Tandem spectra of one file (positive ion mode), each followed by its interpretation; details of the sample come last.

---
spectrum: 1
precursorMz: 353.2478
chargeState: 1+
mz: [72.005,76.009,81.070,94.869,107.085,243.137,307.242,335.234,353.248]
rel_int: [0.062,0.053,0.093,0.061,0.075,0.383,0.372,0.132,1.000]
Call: Ion formula C24H33O2+; adduct and structure open. (p = 0.99). tR 244 s.
Peak formulas, by exact mass: 81.070: C6H9+; 107.085: C8H11+; 243.137: C16H19O2+; 307.242: C23H31+; 353.248: C24H33O2+ (precursor)

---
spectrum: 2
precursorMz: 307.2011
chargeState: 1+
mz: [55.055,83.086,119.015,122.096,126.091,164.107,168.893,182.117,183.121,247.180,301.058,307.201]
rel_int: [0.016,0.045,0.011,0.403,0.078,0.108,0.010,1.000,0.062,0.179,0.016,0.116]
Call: Ion formula probably C17H27N2O3+. (p = 0.51). tR 247 s.
Peak formulas, by exact mass: 83.086: C6H11+; 122.096: C8H12N+; 126.091: C7H12NO+; 164.107: C10H14NO+; 182.117: C10H16NO2+; 247.180: C15H23N2O+; 307.201: C17H27N2O3+ (precursor)

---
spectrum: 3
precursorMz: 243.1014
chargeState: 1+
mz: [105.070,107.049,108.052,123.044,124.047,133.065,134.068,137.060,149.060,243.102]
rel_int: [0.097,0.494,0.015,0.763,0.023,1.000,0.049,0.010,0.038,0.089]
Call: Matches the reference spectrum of Equol. Formula C15H14O3, ion [M+H]+, structure Oc1ccc(C2COc3cc(O)ccc3C2)cc1. Belongs to Phenylpropanoids and polyketides > Isoflavonoids. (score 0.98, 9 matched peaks). tR 250 s.
Peak formulas, by exact mass: 105.070: C8H9+; 107.049: C7H7O+ hydroxybenzyl; 123.044: C7H7O2+; 133.065: C9H9O+; 137.060: C8H9O2+; 149.060: C9H9O2+; 243.102: C15H15O3+ (precursor)

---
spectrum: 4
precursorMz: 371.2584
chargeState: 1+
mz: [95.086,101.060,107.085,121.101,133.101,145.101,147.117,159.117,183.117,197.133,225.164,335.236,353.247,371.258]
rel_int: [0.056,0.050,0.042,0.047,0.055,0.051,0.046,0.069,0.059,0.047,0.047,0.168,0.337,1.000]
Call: Ion formula C24H35O3+; adduct and structure open. Class: Steroids and steroid derivatives. Possibly formed in the source. (p = 1.00). tR 251 s.
Peak formulas, by exact mass: 95.086: C7H11+; 101.060: C5H9O2+; 107.085: C8H11+; 121.101: C9H13+; 133.101: C10H13+; 145.101: C11H13+; 147.117: C11H15+; 159.117: C12H15+; 183.117: C14H15+; 197.133: C15H17+; 225.164: C17H21+; 335.236: C24H31O+; 353.247: C24H33O2+; 371.258: C24H35O3+ (precursor)

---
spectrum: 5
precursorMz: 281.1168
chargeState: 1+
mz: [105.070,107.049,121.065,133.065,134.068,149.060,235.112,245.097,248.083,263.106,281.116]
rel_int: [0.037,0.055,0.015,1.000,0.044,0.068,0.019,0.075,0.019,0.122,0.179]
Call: Ion formula C18H17O3+; adduct and structure open. Class: Furanoid lignans. (p = 0.98). tR 255 s.
Peak formulas, by exact mass: 107.049: C7H7O+; 133.065: C9H9O+; 149.060: C9H9O2+; 263.106: C18H15O2+; 281.116: C18H17O3+ (precursor)
Chance of each structure for C18H18O4 [M+H-H2O]+: Enterolactone, O=C1OCC(Cc2cccc(O)c2)C1Cc1cccc(O)c1: 30%; other: 70%

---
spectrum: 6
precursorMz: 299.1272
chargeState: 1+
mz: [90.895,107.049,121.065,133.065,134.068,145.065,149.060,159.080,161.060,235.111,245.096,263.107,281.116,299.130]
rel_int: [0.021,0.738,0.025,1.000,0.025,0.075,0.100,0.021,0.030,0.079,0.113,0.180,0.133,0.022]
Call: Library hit: Enterolactone; C18H18O4; [M+H]+; O=C1OCC(Cc2cccc(O)c2)C1Cc1cccc(O)c1. Stereochemistry is not determined. Belongs to Lignans, neolignans and related compounds > Furanoid lignans. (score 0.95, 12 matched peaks). tR 256 s.
Peak formulas, by exact mass: 107.049: C7H7O+; 121.065: C8H9O+; 133.065: C9H9O+; 145.065: C10H9O+; 149.060: C9H9O2+; 159.080: C11H11O+; 161.060: C10H9O2+; 235.111: C17H15O+; 245.096: C18H13O+; 263.107: C18H15O2+; 281.116: C18H17O3+; 299.130: C18H19O4+ (precursor)

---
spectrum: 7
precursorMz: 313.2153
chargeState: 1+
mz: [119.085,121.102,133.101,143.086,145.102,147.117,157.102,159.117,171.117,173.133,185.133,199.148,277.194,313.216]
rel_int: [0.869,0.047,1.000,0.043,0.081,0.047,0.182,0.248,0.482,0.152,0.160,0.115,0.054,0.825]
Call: Ion formula C21H29O2+; adduct and structure open. (p = 0.95). tR 257 s.
Peak formulas, by exact mass: 119.085: C9H11+; 121.102: C9H13+; 133.101: C10H13+; 143.086: C11H11+; 145.102: C11H13+; 147.117: C11H15+; 159.117: C12H15+; 171.117: C13H15+; 185.133: C14H17+; 199.148: C15H19+; 277.194: C21H25+; 313.216: C21H29O2+ (precursor)

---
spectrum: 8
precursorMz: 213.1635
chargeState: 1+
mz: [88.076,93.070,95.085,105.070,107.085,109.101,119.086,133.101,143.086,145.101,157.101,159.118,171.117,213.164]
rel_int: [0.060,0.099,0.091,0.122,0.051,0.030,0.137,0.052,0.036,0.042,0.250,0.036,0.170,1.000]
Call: Ion formula C16H21+; adduct and structure open. (p = 1.00). tR 258 s.
Peak formulas, by exact mass: 93.070: C7H9+; 95.085: C7H11+; 105.070: C8H9+; 107.085: C8H11+; 109.101: C8H13+; 119.086: C9H11+; 133.101: C10H13+; 143.086: C11H11+; 145.101: C11H13+; 157.101: C12H13+; 171.117: C13H15+; 213.164: C16H21+ (precursor)

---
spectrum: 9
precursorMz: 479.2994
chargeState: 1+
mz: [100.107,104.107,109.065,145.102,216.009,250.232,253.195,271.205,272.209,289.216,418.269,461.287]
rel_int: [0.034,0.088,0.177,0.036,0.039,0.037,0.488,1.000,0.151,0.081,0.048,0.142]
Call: Ion C27H43O7+, likely [M+H]+ of C27H42O7; structure open. Class: Steroids and steroid derivatives. (p = 0.90). tR 259 s.
Peak formulas, by exact mass: 109.065: C7H9O+; 253.195: C19H25+; 271.205: C19H27O+; 289.216: C19H29O2+

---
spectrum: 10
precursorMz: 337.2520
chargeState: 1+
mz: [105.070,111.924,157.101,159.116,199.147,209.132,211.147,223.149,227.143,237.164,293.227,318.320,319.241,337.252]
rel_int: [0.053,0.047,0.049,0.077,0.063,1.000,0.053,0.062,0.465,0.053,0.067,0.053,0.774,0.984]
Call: Ion formula probably C24H33O+. (p = 0.84). tR 260 s.
Peak formulas, by exact mass: 105.070: C8H9+; 157.101: C12H13+; 159.116: C12H15+; 199.147: C15H19+; 209.132: C16H17+; 211.147: C16H19+; 223.149: C17H19+; 227.143: C16H19O+; 237.164: C18H21+; 293.227: C22H29+; 319.241: C24H31+; 337.252: C24H33O+ (precursor)

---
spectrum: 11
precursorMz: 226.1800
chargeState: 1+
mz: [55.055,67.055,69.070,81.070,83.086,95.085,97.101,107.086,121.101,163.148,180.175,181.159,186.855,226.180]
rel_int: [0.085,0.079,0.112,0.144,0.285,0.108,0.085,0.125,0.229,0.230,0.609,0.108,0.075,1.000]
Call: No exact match. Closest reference: FA 13:1;O2 ([M+H-H2O]+ 227.1642), shifted by -0.9840 (+HN -O). Ion formula C13H24NO2+. The scaffold is a hypothesis. tR 261 s.
Peak formulas, by exact mass: 55.055: C4H7+; 67.055: C5H7+; 69.070: C5H9+; 81.070: C6H9+; 83.086: C6H11+; 95.085: C7H11+; 97.101: C7H13+; 107.086: C8H11+; 121.101: C9H13+; 163.148: C12H19+; 180.175: C12H22N+; 181.159: C12H21O+; 226.180: C13H24NO2+ (precursor)

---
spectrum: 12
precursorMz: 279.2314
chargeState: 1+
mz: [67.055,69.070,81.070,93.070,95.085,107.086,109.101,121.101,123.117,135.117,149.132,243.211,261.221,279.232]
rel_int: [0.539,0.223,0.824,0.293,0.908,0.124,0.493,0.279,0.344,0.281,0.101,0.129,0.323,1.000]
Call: Ion formula C18H31O2+; adduct and structure open. Class: Fatty Acyls. (p = 1.00). tR 262 s.
Peak formulas, by exact mass: 67.055: C5H7+; 69.070: C5H9+; 81.070: C6H9+; 93.070: C7H9+; 95.085: C7H11+; 107.086: C8H11+; 109.101: C8H13+; 121.101: C9H13+; 123.117: C9H15+; 135.117: C10H15+; 149.132: C11H17+; 243.211: C18H27+; 261.221: C18H29O+; 279.232: C18H31O2+ (precursor)

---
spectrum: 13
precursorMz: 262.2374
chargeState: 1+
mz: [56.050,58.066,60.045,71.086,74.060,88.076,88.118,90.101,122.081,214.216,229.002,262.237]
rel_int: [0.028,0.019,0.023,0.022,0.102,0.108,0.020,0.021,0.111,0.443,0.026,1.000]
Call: Ion formula C14H32NO3+; adduct and structure open. (p = 0.98). tR 264 s.
Peak formulas, by exact mass: 56.050: C3H6N+; 58.066: C3H8N+; 60.045: C2H6NO+; 71.086: C5H11+; 74.060: C3H8NO+; 88.076: C4H10NO+; 122.081: C4H12NO3+; 214.216: C13H28NO+; 262.237: C14H32NO3+ (precursor)

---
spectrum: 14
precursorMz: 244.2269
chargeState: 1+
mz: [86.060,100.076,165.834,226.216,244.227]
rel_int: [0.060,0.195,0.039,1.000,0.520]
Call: Ion C14H30NO2+, likely [M+H]+ of C14H29NO2; structure open. (p = 0.95). tR 265 s.
Peak formulas, by exact mass: 86.060: C4H8NO+; 100.076: C5H10NO+; 226.216: C14H28NO+; 244.227: C14H30NO2+ (precursor)

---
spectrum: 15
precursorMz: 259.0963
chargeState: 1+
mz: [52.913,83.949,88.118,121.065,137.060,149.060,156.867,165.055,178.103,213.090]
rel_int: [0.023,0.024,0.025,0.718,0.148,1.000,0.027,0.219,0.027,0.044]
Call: Ion formula C15H15O4+; adduct and structure open. Class: Stilbenes. (p = 1.00). tR 266 s.
Peak formulas, by exact mass: 121.065: C8H9O+; 137.060: C8H9O2+; 149.060: C9H9O2+; 165.055: C9H9O3+; 213.090: C14H13O2+

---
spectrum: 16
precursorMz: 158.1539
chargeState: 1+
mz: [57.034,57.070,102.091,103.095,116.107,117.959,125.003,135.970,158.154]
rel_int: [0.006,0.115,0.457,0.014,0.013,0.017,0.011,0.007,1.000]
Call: Ion C9H20NO+, likely [M+H]+ of C9H19NO; structure open. (p = 0.98). tR 276 s.
Peak formulas, by exact mass: 57.070: C4H9+; 102.091: C5H12NO+; 158.154: C9H20NO+ (precursor)

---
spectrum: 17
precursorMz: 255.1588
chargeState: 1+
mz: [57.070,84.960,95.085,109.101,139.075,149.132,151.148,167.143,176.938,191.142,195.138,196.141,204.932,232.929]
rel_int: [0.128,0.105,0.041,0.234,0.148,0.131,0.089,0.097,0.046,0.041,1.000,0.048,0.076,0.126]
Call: Ion C14H23O4+, likely [M+H]+ of C14H22O4; structure open. (p = 0.90). tR 286 s.
Peak formulas, by exact mass: 57.070: C4H9+; 95.085: C7H11+; 109.101: C8H13+; 139.075: C8H11O2+; 149.132: C11H17+; 151.148: C11H19+; 167.143: C11H19O+; 191.142: C13H19O+; 195.138: C12H19O2+

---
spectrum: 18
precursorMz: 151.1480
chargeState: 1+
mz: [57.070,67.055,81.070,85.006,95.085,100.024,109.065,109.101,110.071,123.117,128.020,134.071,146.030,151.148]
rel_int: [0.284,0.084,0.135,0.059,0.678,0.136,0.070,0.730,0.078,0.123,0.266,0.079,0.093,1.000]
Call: Ion formula C11H19+; adduct and structure open. (p = 1.00). tR 288 s.
Peak formulas, by exact mass: 57.070: C4H9+; 67.055: C5H7+; 81.070: C6H9+; 95.085: C7H11+; 109.101: C8H13+; 123.117: C9H15+; 151.148: C11H19+ (precursor)

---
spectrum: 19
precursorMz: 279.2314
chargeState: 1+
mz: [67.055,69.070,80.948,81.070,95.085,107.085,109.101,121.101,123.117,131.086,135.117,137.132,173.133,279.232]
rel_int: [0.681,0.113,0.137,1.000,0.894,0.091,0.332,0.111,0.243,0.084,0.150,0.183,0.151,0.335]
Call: Ion formula C18H31O2+; adduct and structure open. Class: Fatty Acyls. (p = 1.00). tR 292 s.
Peak formulas, by exact mass: 67.055: C5H7+; 69.070: C5H9+; 81.070: C6H9+; 95.085: C7H11+; 107.085: C8H11+; 109.101: C8H13+; 121.101: C9H13+; 123.117: C9H15+; 131.086: C10H11+; 135.117: C10H15+; 137.132: C10H17+; 279.232: C18H31O2+ (precursor)

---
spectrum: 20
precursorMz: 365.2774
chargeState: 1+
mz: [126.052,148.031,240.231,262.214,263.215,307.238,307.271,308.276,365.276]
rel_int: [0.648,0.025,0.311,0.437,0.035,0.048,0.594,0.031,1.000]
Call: Lauramidopropyl betaine, CCCCCCCCCCCC(=O)NCCC[N+](C)(C)CC(=O)[O-] or a close isomer (C19H38N2O3, [M+Na]+). Class: Carboxylic acids and derivatives. (p = 0.94). tR 296 s.
Peak formulas, by exact mass: 126.052: C4H9NNaO2+; 240.231: C15H30NO+; 262.214: C15H29NNaO+; 307.271: C17H36N2NaO+; 365.276: C19H38N2NaO3+ (precursor)
Chance of each structure for C19H38N2O3 [M+Na]+: Lauramidopropyl betaine, CCCCCCCCCCCC(=O)NCCC[N+](C)(C)CC(=O)[O-]: 94%; other: 6%

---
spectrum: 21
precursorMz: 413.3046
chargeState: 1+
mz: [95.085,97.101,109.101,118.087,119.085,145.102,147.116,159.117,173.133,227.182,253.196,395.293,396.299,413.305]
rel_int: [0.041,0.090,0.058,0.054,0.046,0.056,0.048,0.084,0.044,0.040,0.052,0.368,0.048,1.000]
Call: Ion formula C27H41O3+; adduct and structure open. Class: Steroids and steroid derivatives. (p = 0.97). tR 296 s.
Peak formulas, by exact mass: 95.085: C7H11+; 97.101: C7H13+; 109.101: C8H13+; 119.085: C9H11+; 145.102: C11H13+; 159.117: C12H15+; 173.133: C13H17+; 395.293: C27H39O2+; 413.305: C27H41O3+ (precursor)

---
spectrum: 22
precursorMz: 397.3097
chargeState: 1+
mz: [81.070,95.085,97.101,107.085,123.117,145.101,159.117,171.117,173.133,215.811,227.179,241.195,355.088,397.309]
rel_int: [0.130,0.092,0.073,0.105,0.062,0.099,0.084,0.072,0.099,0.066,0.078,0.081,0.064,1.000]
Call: Ion formula C27H41O2+; adduct and structure open. Class: Steroids and steroid derivatives. (p = 0.96). tR 298 s.
Peak formulas, by exact mass: 81.070: C6H9+; 95.085: C7H11+; 97.101: C7H13+; 107.085: C8H11+; 123.117: C9H15+; 145.101: C11H13+; 159.117: C12H15+; 171.117: C13H15+; 173.133: C13H17+; 227.179: C17H23+; 241.195: C18H25+; 397.309: C27H41O2+ (precursor)

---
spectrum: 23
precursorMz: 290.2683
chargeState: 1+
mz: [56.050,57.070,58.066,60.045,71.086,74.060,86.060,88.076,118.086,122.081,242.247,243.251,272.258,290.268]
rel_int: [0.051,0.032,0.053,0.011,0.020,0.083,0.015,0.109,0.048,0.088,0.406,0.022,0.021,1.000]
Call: Ion formula C16H36NO3+; adduct and structure open. Class: Organonitrogen compounds. (p = 0.99). tR 306 s.
Peak formulas, by exact mass: 56.050: C3H6N+; 57.070: C4H9+; 58.066: C3H8N+; 71.086: C5H11+; 74.060: C3H8NO+; 88.076: C4H10NO+; 118.086: C5H12NO2+; 122.081: C4H12NO3+; 242.247: C15H32NO+; 272.258: C16H34NO2+; 290.268: C16H36NO3+ (precursor)

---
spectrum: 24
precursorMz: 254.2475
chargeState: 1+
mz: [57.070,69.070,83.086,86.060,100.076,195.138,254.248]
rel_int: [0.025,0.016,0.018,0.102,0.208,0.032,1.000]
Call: Ion formula C16H32NO+; adduct and structure open. (p = 0.99). tR 309 s.
Peak formulas, by exact mass: 57.070: C4H9+; 69.070: C5H9+; 83.086: C6H11+; 86.060: C4H8NO+; 100.076: C5H10NO+; 254.248: C16H32NO+ (precursor)

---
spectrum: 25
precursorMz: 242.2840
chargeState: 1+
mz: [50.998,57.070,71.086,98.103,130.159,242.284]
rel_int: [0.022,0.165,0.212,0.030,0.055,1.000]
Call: Ion formula C16H36N+; adduct and structure open. Class: Organonitrogen compounds. (p = 1.00). tR 324 s.
Peak formulas, by exact mass: 57.070: C4H9+; 71.086: C5H11+; 130.159: C8H20N+; 242.284: C16H36N+ (precursor)

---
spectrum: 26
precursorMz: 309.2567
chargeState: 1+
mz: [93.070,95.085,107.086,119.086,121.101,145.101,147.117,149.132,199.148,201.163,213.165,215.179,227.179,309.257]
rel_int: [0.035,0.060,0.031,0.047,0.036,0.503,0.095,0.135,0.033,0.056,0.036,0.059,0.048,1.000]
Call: Ion formula C23H33+; adduct and structure open. Possibly formed in the source. (p = 0.94). tR 326 s.
Peak formulas, by exact mass: 93.070: C7H9+; 95.085: C7H11+; 107.086: C8H11+; 119.086: C9H11+; 121.101: C9H13+; 145.101: C11H13+; 147.117: C11H15+; 149.132: C11H17+; 199.148: C15H19+; 201.163: C15H21+; 215.179: C16H23+; 227.179: C17H23+; 309.257: C23H33+ (precursor)

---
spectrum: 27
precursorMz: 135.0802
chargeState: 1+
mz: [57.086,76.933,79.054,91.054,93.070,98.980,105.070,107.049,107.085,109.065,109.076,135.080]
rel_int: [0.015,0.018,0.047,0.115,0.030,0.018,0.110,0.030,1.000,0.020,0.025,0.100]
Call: Ion formula C9H11O+; adduct and structure open. Class: Benzene and substituted derivatives. (p = 1.00). tR 334 s.
Peak formulas, by exact mass: 79.054: C6H7+; 91.054: C7H7+; 105.070: C8H9+; 107.085: C8H11+; 135.080: C9H11O+ (precursor)

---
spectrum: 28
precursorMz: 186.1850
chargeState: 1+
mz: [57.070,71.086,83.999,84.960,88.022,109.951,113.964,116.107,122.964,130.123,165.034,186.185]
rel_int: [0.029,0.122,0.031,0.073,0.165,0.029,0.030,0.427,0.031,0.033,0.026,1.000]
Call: Ion C11H24NO+, likely [M+H]+ of C11H23NO; structure open. (p = 0.97). tR 334 s.
Peak formulas, by exact mass: 57.070: C4H9+; 71.086: C5H11+; 116.107: C6H14NO+; 130.123: C7H16NO+; 186.185: C11H24NO+ (precursor)
Chance of each structure for C11H23NO [M+H]+: CCC(C)CNC(=O)C(C)C(C)C (in silico): 12%; N-[(2S)-2-methylbutyl]hexanamide, CCCCCC(=O)NCC(C)CC: 8%; 3-methyl-N-(2-methylbutyl)pentanamide, CCC(C)CNC(=O)CC(C)CC: 8%; N-pentylhexanamide, CCCCCNC(=O)CCCCC: 7%; other: 65%

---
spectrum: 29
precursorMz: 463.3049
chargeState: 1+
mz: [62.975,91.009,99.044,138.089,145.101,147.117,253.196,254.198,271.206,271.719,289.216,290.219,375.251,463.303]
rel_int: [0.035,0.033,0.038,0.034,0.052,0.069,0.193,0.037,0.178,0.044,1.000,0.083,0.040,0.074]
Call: Ion C27H43O6+, likely [M+H]+ of C27H42O6; structure open. (p = 0.96). tR 340 s.
Peak formulas, by exact mass: 145.101: C11H13+; 147.117: C11H15+; 253.196: C19H25+; 271.206: C19H27O+; 289.216: C19H29O2+; 375.251: C23H35O4+; 463.303: C27H43O6+ (precursor)

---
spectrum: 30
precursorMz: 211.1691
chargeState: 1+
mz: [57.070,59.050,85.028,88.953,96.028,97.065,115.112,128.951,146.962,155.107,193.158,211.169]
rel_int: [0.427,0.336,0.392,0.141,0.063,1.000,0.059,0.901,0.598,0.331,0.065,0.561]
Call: Ion C13H23O2+, likely [M+H]+ of C13H22O2; structure open. (p = 0.96). tR 345 s.
Peak formulas, by exact mass: 57.070: C4H9+; 59.050: C3H7O+; 85.028: C4H5O2+; 97.065: C6H9O+; 115.112: C7H15O+; 155.107: C9H15O2+; 193.158: C13H21O+; 211.169: C13H23O2+ (precursor)

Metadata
Sample origin: Mus musculus
MS platform: Q Exactive
Study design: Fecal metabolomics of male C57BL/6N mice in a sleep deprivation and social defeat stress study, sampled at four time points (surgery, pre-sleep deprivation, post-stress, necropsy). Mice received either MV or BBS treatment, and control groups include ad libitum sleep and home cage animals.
Time: surgery
Sleep: ad libitum
Extract: methanol-water (1:1)
Latitude and longitude as deposited: 42.06 N, 87.67 W
Method: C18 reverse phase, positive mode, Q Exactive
Material: stool
Treatment: BBS (control)
Strain: C57BL/6N
Data set: ONR Primary - Stool
